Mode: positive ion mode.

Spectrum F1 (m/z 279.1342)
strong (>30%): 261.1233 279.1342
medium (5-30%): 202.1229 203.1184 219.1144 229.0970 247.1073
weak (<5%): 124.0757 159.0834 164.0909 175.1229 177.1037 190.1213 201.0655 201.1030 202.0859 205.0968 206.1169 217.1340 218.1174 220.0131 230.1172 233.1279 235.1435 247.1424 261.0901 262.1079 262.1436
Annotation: The ion is C14H19N2O4+. RT 1.8 min.
Fragment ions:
  279.1342: precursor
  262.1079: C14H16NO4+ loss of NH3
  261.1233: C14H17N2O3+ loss of H2O
  247.1073: C13H15N2O3+ loss of CH4O
  233.1279: C13H17N2O2+ loss of CH2O2
  229.0970: C13H13N2O2+ loss of CH6O2
  218.1174: C13H16NO2+ loss of CH3NO2
  217.1340: C13H17N2O+ loss of CH2O3
  206.1169: C12H16NO2+ loss of C2H3NO2
  205.0968: C11H13N2O2+ loss of C3H6O2
  203.1184: C12H15N2O+ loss of C2H4O3
  202.1229: C13H16NO+ loss of CH3NO3
  202.0859: C12H12NO2+ loss of C2H7NO2
  201.1030: C12H13N2O+ loss of C2H6O3
  201.0655: C11H9N2O2+ loss of C3H10O2
  175.1229: C11H15N2+
  124.0757: C7H10NO+

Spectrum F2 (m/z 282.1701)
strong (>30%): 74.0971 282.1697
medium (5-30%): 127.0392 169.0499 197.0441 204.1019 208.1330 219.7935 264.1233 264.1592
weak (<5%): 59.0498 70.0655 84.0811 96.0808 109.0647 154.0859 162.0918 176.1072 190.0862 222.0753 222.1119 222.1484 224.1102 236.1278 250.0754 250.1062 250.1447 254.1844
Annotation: The ion is C15H24NO4+. RT 1.8 min.
Fragment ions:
  282.1697: precursor
  264.1592: C15H22NO3+ loss of H2O
  250.1447: C14H20NO3+ loss of CH4O
  236.1278: C13H18NO3+ loss of C2H6O
  222.1484: C13H20NO2+ loss of C2H4O2
  222.1119: C12H16NO3+ loss of C3H8O
  208.1330: C12H18NO2+ loss of C3H6O2
  204.1019: C12H14NO2+ loss of C3H10O2
  176.1072: C11H14NO+
  169.0499: C8H9O4+
  162.0918: C10H12NO+
  154.0859: C8H12NO2+
  127.0392: C6H7O3+
  109.0647: C7H9O+
  96.0808: C6H10N+
  84.0811: C5H10N+
  74.0971: C4H12N+
  70.0655: C4H8N+
  59.0498: C3H7O+

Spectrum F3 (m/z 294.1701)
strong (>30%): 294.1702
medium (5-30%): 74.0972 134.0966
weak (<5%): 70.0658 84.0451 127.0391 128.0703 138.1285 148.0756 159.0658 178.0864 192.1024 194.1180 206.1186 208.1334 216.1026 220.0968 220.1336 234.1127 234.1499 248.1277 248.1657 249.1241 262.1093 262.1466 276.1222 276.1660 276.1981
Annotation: The ion is C16H24NO4+. RT 1.8 min.
Fragment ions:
  294.1702: precursor
  248.1657: C15H22NO2+ loss of CH2O2
  248.1277: C14H18NO3+ loss of C2H6O
  234.1499: C14H20NO2+ loss of C2H4O2
  234.1127: C13H16NO3+ loss of C3H8O
  220.1336: C13H18NO2+ loss of C3H6O2
  220.0968: C12H14NO3+ loss of C4H10O
  216.1026: C13H14NO2+ loss of C3H10O2
  208.1334: C12H18NO2+ loss of C4H6O2
  206.1186: C12H16NO2+ loss of C4H8O2
  194.1180: C11H16NO2+
  192.1024: C11H14NO2+
  178.0864: C10H12NO2+
  159.0658: C7H11O4+
  148.0756: C9H10NO+
  138.1285: C9H16N+
  134.0966: C9H12N+
  128.0703: C6H10NO2+
  127.0391: C6H7O3+
  84.0451: C4H6NO+
  74.0972: C4H12N+
  70.0658: C4H8N+

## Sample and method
Source given for the study: environmental samples
Acquired on: Q Exactive HF
Preparation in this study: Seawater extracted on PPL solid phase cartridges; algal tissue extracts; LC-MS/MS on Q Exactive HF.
Water position: Mid_water
Material: seawater dissolved organic matter
Extract: PPL solid phase extraction
Setting: kelp forest site 1
Dataset: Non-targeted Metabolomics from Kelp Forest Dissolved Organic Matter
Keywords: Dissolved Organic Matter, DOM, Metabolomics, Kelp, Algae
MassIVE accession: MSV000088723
